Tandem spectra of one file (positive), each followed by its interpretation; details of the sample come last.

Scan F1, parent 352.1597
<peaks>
117.054 (0.156) "C5H9O3+"
190.107 (0.371) "C8H16NO4+"
218.102 (1.000) "C9H16NO5+"
218.137 (0.137) "C10H20NO4+"
219.105 (0.081)
262.128 (0.468) "C11H20NO6+ (loss of C3H6O3)"
276.143 (0.081) "C12H22NO6+ (loss of C2H4O3)"
278.159 (0.214) "C12H24NO6+ (loss of C2H2O3)"
306.154 (0.610) "C13H24NO7+ (loss of CH2O2)"
352.158 (0.590) "C14H26NO9+ precursor"
</peaks>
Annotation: C14H26NO9+; most likely C14H25NO9 as [M+H]+. No structure assigned. Class: Carboxylic acids and derivatives. (p = 0.81). It comes off at 146 s.

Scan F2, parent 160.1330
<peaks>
83.085 (0.037) "C6H11+ (loss of C2H7NO2)"
84.080 (0.014)
97.101 (0.064) "C7H13+ (loss of CH5NO2)"
102.091 (0.017)
124.111 (0.035) "C8H14N+ (loss of 2 H2O)"
125.095 (0.058) "C8H13O+ (loss of H2O + NH3)"
142.122 (0.602) "C8H16NO+ (loss of H2O)"
143.106 (0.116) "C8H15O2+ (loss of NH3)"
160.132 (1.000) "C8H18NO2+ precursor"
</peaks>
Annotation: C8H17NO2, seen as [M+H]+. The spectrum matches Pregabalin, CC(C)CC(CN)CC(=O)O (MSI level 2). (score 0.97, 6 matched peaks). It comes off at 147 s.

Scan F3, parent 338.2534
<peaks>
128.107 (0.023) "C7H14NO+"
186.148 (0.029)
204.123 (0.072)
204.159 (0.409) "C10H22NO3+"
205.162 (0.041)
262.201 (0.304) "C13H28NO4+ (loss of C3H8O2)"
263.204 (0.044)
320.242 (0.116)
321.246 (0.022)
338.253 (1.000) "C16H36NO6+ precursor"
</peaks>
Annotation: C16H36NO6+; most likely C16H35NO6 as [M+H]+. No structure assigned. (p = 0.93). It comes off at 165 s.

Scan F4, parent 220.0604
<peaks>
160.086 (0.010)
192.065 (0.473) "C10H10NO3+ (loss of CO)"
220.060 (1.000) "C11H10NO4+ precursor"
</peaks>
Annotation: C11H10NO4+; most likely C11H9NO4 as [M+H]+. No structure assigned. (p = 0.99). It comes off at 190 s.
Possible structures for C11H9NO4 [M+H]+ (probability): 4-hydroxy-8-methoxyquinoline-2-carboxylic acid, COc1cccc2c(O)cc(C(=O)O)nc12 (42%) | COc1cc(C(=O)O)nc2c(O)cccc12 (4%) | 7-Methoxy-4-oxo-1,4-dihydroquinoline-2-carboxylic acid, COc1ccc2c(=O)cc(C(=O)O)[nH]c2c1 (4%) | 6-Methoxykynurenic acid, COc1ccc2[nH]c(C(=O)O)cc(=O)c2c1 (3%) | something else (47%)

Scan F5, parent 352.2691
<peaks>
84.080 (0.009)
142.122 (0.083) "C8H16NO+"
160.132 (0.073) "C8H18NO2+"
174.112 (0.014)
200.163 (0.025)
218.174 (0.400) "C11H24NO3+"
258.205 (0.014)
276.216 (0.229) "C14H30NO4+ (loss of C3H8O2)"
334.257 (0.105) "C17H36NO5+ (loss of H2O)"
352.268 (1.000) "C17H38NO6+ precursor"
</peaks>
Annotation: C17H38NO6+; most likely C17H37NO6 as [M+H]+. No structure assigned. Class: Organooxygen compounds. (p = 0.94). It comes off at 191 s.

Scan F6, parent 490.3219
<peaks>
87.044 (0.242) "C4H7O2+"
89.059 (0.605) "C4H9O2+"
101.059 (0.134) "C5H9O2+"
127.120 (0.128)
133.085 (1.000) "C6H13O3+"
137.081 (0.123) "C5H13O4+"
145.085 (0.190) "C7H13O3+"
177.113 (0.256)
341.932 (0.131)
426.441 (0.124)
</peaks>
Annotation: C21H48NO11+; most likely C21H44O11 as [M+NH4]+. No structure assigned. (p = 0.93). It comes off at 200 s.
Possible structures for C21H44O11 [M+NH4]+ (probability): COCCOCCOCCOCCOCCOCCOCCOCCOCCOCCO (30%) | OCCOCCOCCOCCOCCCOCCOCCOCCOCCOCCO (in silico) (3%) | CC(O)COCCOCCOCCOCCOCCOCCOCCOCCOCCO (3%) | something else (64%)

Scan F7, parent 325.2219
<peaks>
57.033 (0.360) "C3H5O+"
59.049 (0.326) "C3H7O+"
73.028 (0.312) "C3H5O2+"
75.044 (0.573) "C3H7O2+"
97.064 (0.220) "C6H9O+"
113.059 (0.292) "C6H9O2+"
115.075 (1.000) "C6H11O2+"
133.085 (0.868) "C6H13O3+"
173.117 (0.347) "C9H17O3+"
191.127 (0.299) "C9H19O4+"
</peaks>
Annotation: C15H33O7+; most likely C15H32O7 as [M+H]+. No structure assigned. (p = 0.98). It comes off at 236 s.
Possible structures for C15H32O7 [M+H]+ (probability): CC(O)COCC(COCC(C)OCC(C)O)OCC(C)O (12%) | CC(O)COC(C)COCC(O)COC(C)COC(C)CO (5%) | something else (83%)

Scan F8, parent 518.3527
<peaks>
59.049 (0.149) "C3H7O+"
87.044 (1.000) "C4H7O2+"
89.059 (0.760) "C4H9O2+"
99.043 (0.078) "C5H7O2+"
103.075 (0.620) "C5H11O2+"
113.059 (0.079) "C6H9O2+"
131.070 (0.159) "C6H11O3+"
133.085 (0.816) "C6H13O3+"
147.101 (0.276) "C7H15O3+"
177.111 (0.188) "C8H17O4+"
</peaks>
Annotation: C23H52NO11+; most likely C23H48O11 as [M+NH4]+. No structure assigned. (p = 0.93). It comes off at 253 s.

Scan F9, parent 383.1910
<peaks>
57.034 (0.178) "C3H5O+"
59.049 (0.199) "C3H7O+"
73.028 (0.141) "C3H5O2+"
75.043 (0.268) "C3H7O2+"
113.059 (0.159) "C6H9O2+"
115.075 (0.458) "C6H11O2+"
117.054 (1.000) "C5H9O3+"
133.085 (0.410) "C6H13O3+"
173.116 (0.190) "C9H17O3+"
191.127 (0.162) "C9H19O4+"
</peaks>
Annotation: C16H31O10+; most likely C16H30O10 as [M+H]+. No structure assigned. (p = 0.96). It comes off at 271 s.

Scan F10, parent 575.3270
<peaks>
89.059 (0.237) "C4H9O2+"
96.890 (0.065)
110.940 (0.063)
117.054 (1.000) "C5H9O3+"
133.086 (0.235) "C6H13O3+"
161.080 (0.065) "C7H13O4+"
222.197 (0.068)
249.097 (0.100)
419.041 (0.096)
442.966 (0.062)
</peaks>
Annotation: Ion formula C25H51O14+; adduct and structure open. This ion alone may not settle the call. (p = 0.97). It comes off at 277 s.

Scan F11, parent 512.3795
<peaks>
186.148 (0.035) "C10H20NO2+"
204.158 (0.063) "C10H22NO3+"
244.190 (0.048) "C13H26NO3+"
262.200 (0.251) "C13H28NO4+"
302.231 (0.050)
320.242 (0.509) "C16H34NO5+"
378.284 (0.276) "C19H40NO6+"
436.325 (0.219) "C22H46NO7+ (loss of C3H8O2)"
494.367 (0.080) "C25H52NO8+ (loss of H2O)"
512.377 (1.000) "C25H54NO9+ precursor"
</peaks>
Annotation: Best ion formula, uncertain: C25H54NO9+. (p = 0.62). It comes off at 302 s.

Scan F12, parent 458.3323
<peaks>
59.049 (0.043) "C3H7O+"
73.064 (0.045) "C4H9O+"
89.059 (0.055) "C4H9O2+"
115.075 (0.052) "C6H11O2+"
117.054 (1.000) "C5H9O3+"
131.070 (0.655) "C6H11O3+"
133.085 (0.081) "C6H13O3+"
161.080 (0.124) "C7H13O4+"
175.096 (0.077) "C8H15O4+"
414.299 (0.689)
</peaks>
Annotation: Ion formula C21H48NO9+; adduct and structure open. This ion alone may not settle the call. (p = 0.92). It comes off at 316 s.

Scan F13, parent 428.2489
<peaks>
59.049 (0.032)
75.988 (0.023)
101.059 (0.442) "C5H9O2+"
117.054 (1.000) "C5H9O3+"
129.053 (0.033)
131.069 (0.028)
160.107 (0.032)
161.080 (0.128) "C7H13O4+"
428.246 (0.351) "C18H38NO10+ precursor"
</peaks>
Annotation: C18H38NO10+; most likely C18H34O10 as [M+NH4]+. No structure assigned. (p = 0.93). It comes off at 322 s.
Possible structures for C18H34O10 [M+NH4]+ (probability): COC(=O)COCCOCCOCCOCCOCCOCCOCC(C)=O (in silico) (7%) | CCOC(=O)CCOCCOCCOCCOCCOCCOCC(=O)OC (6%) | something else (87%)

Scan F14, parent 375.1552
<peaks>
268.096 (0.162) "C16H14NO3+"
269.091 (0.267) "C15H13N2O3+"
270.112 (0.139) "C16H16NO3+"
298.106 (0.141) "C17H16NO4+ (loss of C2H7NO2)"
301.117 (0.516) "C16H17N2O4+ (loss of C3H6O2)"
311.101 (0.196) "C17H15N2O4+ (loss of C2H8O2)"
315.133 (0.333) "C17H19N2O4+ (loss of C2H4O2)"
343.128 (0.184) "C18H19N2O5+ (loss of CH4O)"
347.159 (0.155) "C18H23N2O5+ (loss of CO)"
375.152 (1.000) "C19H23N2O6+ precursor"
</peaks>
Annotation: C19H23N2O6+; most likely C19H22N2O6 as [M+H]+. No structure assigned. (p = 0.91). It comes off at 328 s.

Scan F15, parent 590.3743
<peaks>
87.043 (0.095) "C4H7O2+"
89.059 (0.254) "C4H9O2+"
97.064 (0.022)
103.038 (0.080) "C4H7O3+"
107.069 (0.025)
131.069 (0.033)
133.085 (0.230) "C6H13O3+"
159.101 (1.000) "C8H15O3+"
163.095 (0.033)
177.111 (0.041) "C8H17O4+"
</peaks>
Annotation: C26H56NO13+; most likely C26H52O13 as [M+NH4]+. No structure assigned. (p = 0.99). It comes off at 371 s.
Possible structures for C26H52O13 [M+NH4]+ (probability): CCCCOC(=O)COCCOCCOCCOCCOCCOCCOCCOCCOCCOCCO (in silico) (14%) | something else (86%)

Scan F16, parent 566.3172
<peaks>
87.044 (0.039)
89.059 (0.241) "C4H9O2+"
107.049 (0.033)
121.064 (0.050) "C8H9O+"
133.065 (0.045) "C9H9O+"
133.085 (0.212) "C6H13O3+"
161.059 (0.024)
177.111 (0.046) "C8H17O4+"
179.069 (1.000) "C10H11O3+"
205.085 (0.028)
</peaks>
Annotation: C26H48NO12+; most likely C26H44O12 as [M+NH4]+. No structure assigned. (p = 0.98). It comes off at 373 s.
Possible structures for C26H44O12 [M+NH4]+ (probability): O=C(COc1ccccc1)OCCOCCOCCOCCOCCOCCOCCOCCOCCO (in silico) (16%) | something else (84%)

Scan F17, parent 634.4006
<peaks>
87.043 (0.142) "C4H7O2+"
89.059 (0.253) "C4H9O2+"
103.038 (0.052) "C4H7O3+"
131.070 (0.046) "C6H11O3+"
133.085 (0.284) "C6H13O3+"
159.101 (1.000) "C8H15O3+"
177.112 (0.042) "C8H17O4+"
201.932 (0.028)
386.118 (0.021)
509.192 (0.030)
</peaks>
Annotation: C28H60NO14+; most likely C28H56O14 as [M+NH4]+. No structure assigned. Class: Carboxylic acids and derivatives. (p = 0.98). It comes off at 377 s.
Possible structures for C28H56O14 [M+NH4]+ (probability): CCCCOC(=O)COCCOCCOCCOCCOCCOCCOCCOCCOCCOCCOCCO (in silico) (14%) | CC(C)(C)OC(=O)COCCOCCOCCOCCOCCOCCOCCOCCOCCOCCOCCO (4%) | something else (82%)

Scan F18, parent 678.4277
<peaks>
87.044 (0.151) "C4H7O2+"
89.059 (0.310) "C4H9O2+"
99.043 (0.059) "C5H7O2+"
103.038 (0.125) "C4H7O3+"
133.085 (0.234) "C6H13O3+"
137.943 (0.082)
159.101 (1.000) "C8H15O3+"
166.069 (0.063)
235.779 (0.058)
553.806 (0.058)
</peaks>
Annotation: C30H64NO15+; most likely C30H60O15 as [M+NH4]+. No structure assigned. (p = 0.95). It comes off at 382 s.

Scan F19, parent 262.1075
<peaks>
75.043 (0.083) "C3H7O2+"
188.070 (0.177) "C11H10NO2+ (loss of C3H6O2)"
220.096 (1.000) "C12H14NO3+ (loss of C2H2O)"
242.073 (0.041)
248.091 (0.130) "C13H14NO4+ (loss of CH2)"
262.104 (0.699) "C14H16NO4+ precursor"
</peaks>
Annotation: Ion formula C14H16NO4+; adduct and structure open. (p = 0.99). It comes off at 411 s.

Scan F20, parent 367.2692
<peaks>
69.069 (0.046) "C5H9+"
73.064 (0.043) "C4H9O+"
85.101 (0.491) "C6H13+"
89.059 (1.000) "C4H9O2+"
107.070 (0.069) "C4H11O3+"
129.127 (0.060) "C8H17O+"
133.085 (0.499) "C6H13O3+"
151.095 (0.041) "C6H15O4+"
173.153 (0.054) "C10H21O2+"
177.112 (0.094) "C8H17O4+"
</peaks>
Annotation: C18H39O7+; most likely C18H38O7 as [M+H]+. No structure assigned. (p = 0.99). It comes off at 431 s.
Possible structures for C18H38O7 [M+H]+ (probability): CCC(C)CCOCCOCCOCCOCCOCCOCCO (9%) | CCCCCCOCCOCCOCCOCCOCCOCCO (8%) | something else (83%)

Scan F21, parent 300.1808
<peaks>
97.101 (0.098) "C7H13+"
98.060 (0.061) "C5H8NO+"
116.070 (0.234) "C5H10NO2+"
125.096 (0.136) "C8H13O+"
144.065 (0.673) "C6H10NO3+"
158.081 (0.185) "C7H12NO3+"
176.091 (1.000) "C7H14NO4+"
240.159 (0.166) "C13H22NO3+ (loss of C2H4O2)"
268.155 (0.069)
300.184 (0.312)
</peaks>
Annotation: Ion formula C15H26NO5+; adduct and structure open. (p = 0.99). It comes off at 438 s.

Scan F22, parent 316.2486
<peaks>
99.044 (1.000) "C5H7O2+"
100.047 (0.131)
257.130 (0.050)
257.174 (0.193) "C14H25O4+ (loss of C3H9N)"
258.177 (0.079)
316.250 (0.429) "C17H34NO4+ precursor"
</peaks>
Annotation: Ion formula C17H34NO4+; adduct and structure open. (p = 1.00). It comes off at 470 s.

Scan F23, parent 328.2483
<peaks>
99.043 (1.000) "C5H7O2+"
124.163 (0.023)
124.954 (0.024)
158.116 (0.035)
164.097 (0.022)
171.047 (0.023)
171.064 (0.046) "C8H11O4+"
269.174 (0.248) "C15H25O4+ (loss of C3H9N)"
301.093 (0.025)
328.250 (0.260) "C18H34NO4+ precursor"
</peaks>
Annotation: Ion formula C18H34NO4+; adduct and structure open. (p = 1.00). It comes off at 479 s.

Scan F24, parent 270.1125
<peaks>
105.033 (1.000) "C7H5O+"
210.091 (0.144) "C14H12NO+ (loss of C2H4O2)"
246.045 (0.021)
270.114 (0.321) "C16H16NO3+ precursor"
</peaks>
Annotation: Ion formula C16H16NO3+; adduct and structure open. (p = 0.99). It comes off at 485 s.

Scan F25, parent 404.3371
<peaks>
88.075 (1.000) "C4H10NO+"
106.086 (0.265) "C4H12NO2+"
115.075 (0.046) "C6H11O2+"
325.272 (0.200) "C20H37O3+ (loss of C2H9NO2)"
343.283 (0.186) "C20H39O4+ (loss of C2H7NO)"
361.085 (0.045)
368.314 (0.096) "C22H42NO3+ (loss of 2 H2O)"
386.326 (0.244) "C22H44NO4+ (loss of H2O)"
389.081 (0.071)
404.333 (0.736) "C22H46NO5+ precursor"
</peaks>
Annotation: C22H46NO5+; most likely C22H45NO5 as [M+H]+. No structure assigned. (p = 0.94). It comes off at 486 s.
Possible structures for C22H45NO5 [M+H]+ (probability): CCCCCCCCC(O)C(O)CCCCCCCC(=O)N(CCO)CCO (in silico) (15%) | something else (85%)

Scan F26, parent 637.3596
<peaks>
166.085 (0.078) "C9H12NO2+"
180.101 (0.163) "C10H14NO2+"
208.096 (0.197) "C11H14NO3+"
289.153 (1.000) "C16H21N2O3+"
291.169 (0.694) "C16H23N2O3+"
299.138 (0.095) "C17H19N2O3+"
331.164 (0.188) "C18H23N2O4+"
333.179 (0.103) "C18H25N2O4+"
496.333 (0.079)
512.265 (0.068)
</peaks>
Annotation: C35H49N4O7+; most likely C35H48N4O7 as [M+H]+. No structure assigned. (p = 0.91). It comes off at 493 s.

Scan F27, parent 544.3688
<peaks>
59.049 (0.041) "C3H7O+"
85.101 (0.197) "C6H13+"
89.059 (0.206) "C4H9O2+"
117.054 (1.000) "C5H9O3+"
117.090 (0.035)
129.126 (0.048) "C8H17O+"
133.085 (0.078) "C6H13O3+"
161.080 (0.111) "C7H13O4+"
173.153 (0.049) "C10H21O2+"
177.111 (0.028)
</peaks>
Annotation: C25H54NO11+; most likely C25H50O11 as [M+NH4]+. No structure assigned. (p = 0.98). It comes off at 500 s.
Possible structures for C25H50O11 [M+NH4]+ (probability): CCCCCCOCCOCCOCCOCCOCCOCCOCCOCCOCC(=O)OC (49%) | CCCCCCOCCOCCOCCOCCOCCOCCOCCOCCOCCC(=O)O (14%) | something else (37%)

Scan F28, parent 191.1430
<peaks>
107.085 (0.024) "C8H11+ (loss of C5H8O)"
121.101 (0.037) "C9H13+ (loss of C4H6O)"
131.085 (0.028) "C10H11+ (loss of C3H8O)"
135.080 (0.025) "C9H11O+ (loss of C4H8)"
135.116 (0.097) "C10H15+ (loss of C3H4O)"
145.101 (0.024) "C11H13+ (loss of C2H6O)"
149.132 (0.022) "C11H17+ (loss of C2H2O)"
173.095 (0.021)
173.132 (0.037) "C13H17+ (loss of H2O)"
191.142 (1.000) "C13H19O+ precursor"
</peaks>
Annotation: Ion formula C13H19O+; adduct and structure open. (p = 1.00). It comes off at 509 s.

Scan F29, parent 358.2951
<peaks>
70.065 (0.037)
88.075 (1.000) "C4H10NO+"
106.086 (0.235) "C4H12NO2+"
185.154 (0.032)
297.241 (0.516) "C18H33O3+ (loss of C2H7NO)"
329.909 (0.021)
340.284 (0.092)
358.294 (0.689) "C20H40NO4+ precursor"
</peaks>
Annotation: Ion formula C20H40NO4+; adduct and structure open. (p = 1.00). It comes off at 511 s.

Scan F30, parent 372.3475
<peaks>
283.262 (1.000) "C18H35O2+ (loss of C4H11NO)"
359.998 (0.032)
372.345 (0.292) "C22H46NO3+ precursor"
</peaks>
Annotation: Ion formula C22H46NO3+; adduct and structure open. (p = 0.98). It comes off at 562 s.

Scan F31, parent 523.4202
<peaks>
57.069 (0.371) "C4H9+"
59.049 (0.371) "C3H7O+"
71.085 (1.000) "C5H11+"
89.059 (0.126)
95.085 (0.129) "C7H11+"
97.100 (0.141) "C7H13+"
109.100 (0.121) "C8H13+"
117.090 (0.391) "C6H13O2+"
123.116 (0.112) "C9H15+"
133.085 (0.165)
</peaks>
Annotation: C28H59O8+; most likely C28H58O8 as [M+H]+. No structure assigned. (p = 0.71). It comes off at 631 s.

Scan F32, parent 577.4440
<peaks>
95.085 (0.048) "C7H11+"
97.101 (0.034) "C7H13+"
109.101 (0.044) "C8H13+"
337.234 (0.032) "C18H34NaO4+"
365.265 (0.257) "C20H38NaO4+"
393.297 (0.059) "C24H41O4+"
405.222 (0.059)
405.295 (0.045) "C23H42NaO4+"
433.327 (0.406) "C25H46NaO4+"
577.440 (1.000) "C33H62NaO6+ precursor"
</peaks>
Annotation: C33H62NaO6+; most likely C33H62O6 as [M+Na]+. No structure assigned. (p = 0.93). It comes off at 830 s.

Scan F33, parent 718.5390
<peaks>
81.069 (0.104) "C6H9+"
83.085 (0.118) "C6H11+"
95.085 (0.185) "C7H11+"
97.101 (0.096) "C7H13+"
109.101 (0.138) "C8H13+"
135.116 (0.095) "C10H15+"
239.236 (0.154) "C16H31O+"
265.252 (0.215) "C18H33O+"
308.294 (0.097) "C20H38NO+"
577.516 (1.000) "C37H69O4+"
</peaks>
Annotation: Level 3: PE 34:1 | C39H76NO8P | [M+H]+. It comes off at 837 s.

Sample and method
Source given for the study: environmental samples
Acquired on: LTQ Orbitrap Elite
Material: seawater or river water
Method: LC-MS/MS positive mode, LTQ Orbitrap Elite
Latitude and longitude as deposited: 32.55 N, 117.08 W
Setting: river water (Tijuana River)
Extract: PPL solid-phase extraction
Site: Tijuana River
Study: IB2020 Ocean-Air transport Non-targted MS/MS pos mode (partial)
